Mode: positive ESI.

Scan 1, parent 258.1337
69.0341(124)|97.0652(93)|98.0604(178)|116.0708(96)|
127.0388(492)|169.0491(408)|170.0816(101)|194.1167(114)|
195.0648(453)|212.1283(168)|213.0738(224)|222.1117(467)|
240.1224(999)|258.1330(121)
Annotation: Ion C12H20NO5+, likely [M+H]+ of C12H19NO5; structure open. Elutes at 6.9 min.
Fragment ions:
  69.0341 = C4H5O+
  97.0652 = C6H9O+
  98.0604 = C5H8NO+
  116.0708 = C5H10NO2+
  127.0388 = C6H7O3+
  169.0491 = C8H9O4+ loss of C4H11NO
  170.0816 = C8H12NO3+ loss of C4H8O2
  194.1167 = C11H16NO2+ loss of CH2O2 + H2O
  195.0648 = C10H11O4+ loss of C2H9NO
  212.1283 = C11H18NO3+ loss of CH2O2
  222.1117 = C12H16NO3+ loss of 2 H2O
  240.1224 = C12H18NO4+ loss of H2O
  258.1330 = C12H20NO5+ precursor

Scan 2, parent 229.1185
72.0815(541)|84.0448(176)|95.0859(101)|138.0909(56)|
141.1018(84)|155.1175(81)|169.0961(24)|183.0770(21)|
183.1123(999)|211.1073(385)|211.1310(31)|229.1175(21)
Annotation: Ion C10H17N2O4+, likely [M+H]+ of C10H16N2O4; structure open. Likely class: Carboxylic acids and derivatives. Elutes at 7.0 min.
Fragment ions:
  72.0815 = C4H10N+
  84.0448 = C4H6NO+
  95.0859 = C7H11+
  138.0909 = C8H12NO+ loss of C2H5NO3
  141.1018 = C7H13N2O+ loss of C3H4O3
  155.1175 = C8H15N2O+ loss of C2H2O3
  183.1123 = C9H15N2O2+ loss of CH2O2
  211.1073 = C10H15N2O3+ loss of H2O
  229.1175 = C10H17N2O4+ precursor
Ranked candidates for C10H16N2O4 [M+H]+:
  3-(3,6-dioxo-5-propan-2-ylpiperazin-2-yl)propanoic acid, CC(C)C1NC(=O)C(CCC(=O)O)NC1=O, p=0.48
  Pyroglutamylvaline, CC(C)C(NC(=O)C1CCC(=O)N1)C(=O)O, p=0.08
  none of these, p=0.44

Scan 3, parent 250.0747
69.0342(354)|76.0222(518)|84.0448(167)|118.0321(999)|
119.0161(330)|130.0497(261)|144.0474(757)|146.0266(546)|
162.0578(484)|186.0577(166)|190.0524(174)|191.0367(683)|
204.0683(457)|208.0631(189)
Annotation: Ion C9H16NO5S+, likely [M+H]+ of C9H15NO5S; structure open. Elutes at 7.2 min.
Fragment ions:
  69.0342 = C4H5O+
  76.0222 = C2H6NS+
  84.0448 = C4H6NO+
  118.0321 = C4H8NOS+
  119.0161 = C4H7O2S+
  130.0497 = C5H8NO3+
  144.0474 = C6H10NOS+
  146.0266 = C5H8NO2S+
  162.0578 = C6H12NO2S+ loss of C3H4O3
  186.0577 = C8H12NO2S+ loss of CH2O2 + H2O
  190.0524 = C7H12NO3S+ loss of C2H4O2
  191.0367 = C7H11O4S+ loss of C2H5NO
  204.0683 = C8H14NO3S+ loss of CH2O2
  208.0631 = C7H14NO4S+ loss of C2H2O
Ranked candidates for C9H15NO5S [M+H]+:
  CC(=O)NC(CSCC(C)C(=O)O)C(=O)O, p=0.35
  3-[(2R)-2-acetamido-2-carboxyethyl]sulfanylbutanoic acid, CC(=O)NC(CSC(C)CC(=O)O)C(=O)O, p=0.26
  none of these, p=0.39

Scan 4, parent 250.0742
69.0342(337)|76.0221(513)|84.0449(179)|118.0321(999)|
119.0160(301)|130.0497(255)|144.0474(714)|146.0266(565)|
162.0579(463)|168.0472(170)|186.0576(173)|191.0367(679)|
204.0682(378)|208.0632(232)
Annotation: Ion C9H16NO5S+, likely [M+H]+ of C9H15NO5S; structure open. Likely class: Carboxylic acids and derivatives. Elutes at 6.4 min.
Fragment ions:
  69.0342 = C4H5O+
  76.0221 = C2H6NS+
  84.0449 = C4H6NO+
  118.0321 = C4H8NOS+
  119.0160 = C4H7O2S+
  130.0497 = C5H8NO3+
  144.0474 = C6H10NOS+
  146.0266 = C5H8NO2S+
  162.0579 = C6H12NO2S+ loss of C3H4O3
  168.0472 = C8H10NOS+ loss of CH6O4
  186.0576 = C8H12NO2S+ loss of CH2O2 + H2O
  191.0367 = C7H11O4S+ loss of C2H5NO
  204.0682 = C8H14NO3S+ loss of CH2O2
  208.0632 = C7H14NO4S+ loss of C2H2O
Ranked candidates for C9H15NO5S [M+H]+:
  CC(=O)NC(CSCC(C)C(=O)O)C(=O)O, p=0.35
  3-[(2R)-2-acetamido-2-carboxyethyl]sulfanylbutanoic acid, CC(=O)NC(CSC(C)CC(=O)O)C(=O)O, p=0.26
  none of these, p=0.39

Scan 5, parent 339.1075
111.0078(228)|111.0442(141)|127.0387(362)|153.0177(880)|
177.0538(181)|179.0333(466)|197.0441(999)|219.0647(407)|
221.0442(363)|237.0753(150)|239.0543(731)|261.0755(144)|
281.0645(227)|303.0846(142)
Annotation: Composition C16H19O8+; not identified further. Elutes at 5.4 min.
Fragment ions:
  111.0078 = C5H3O3+
  111.0442 = C6H7O2+
  127.0387 = C6H7O3+
  153.0177 = C7H5O4+
  177.0538 = C10H9O3+
  179.0333 = C9H7O4+
  197.0441 = C9H9O5+
  219.0647 = C12H11O4+
  221.0442 = C11H9O5+
  237.0753 = C12H13O5+
  239.0543 = C11H11O6+
  261.0755 = C14H13O5+ loss of C2H6O3
  281.0645 = C13H13O7+ loss of C3H6O
  303.0846 = C16H15O6+ loss of 2 H2O

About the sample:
Organism: Streptomyces coelicolor
Acquired on: Diones UltiMate 3000
Preparation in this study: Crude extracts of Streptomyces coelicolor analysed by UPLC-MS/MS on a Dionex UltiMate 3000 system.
Study: Streptomyces data August 2019
MassIVE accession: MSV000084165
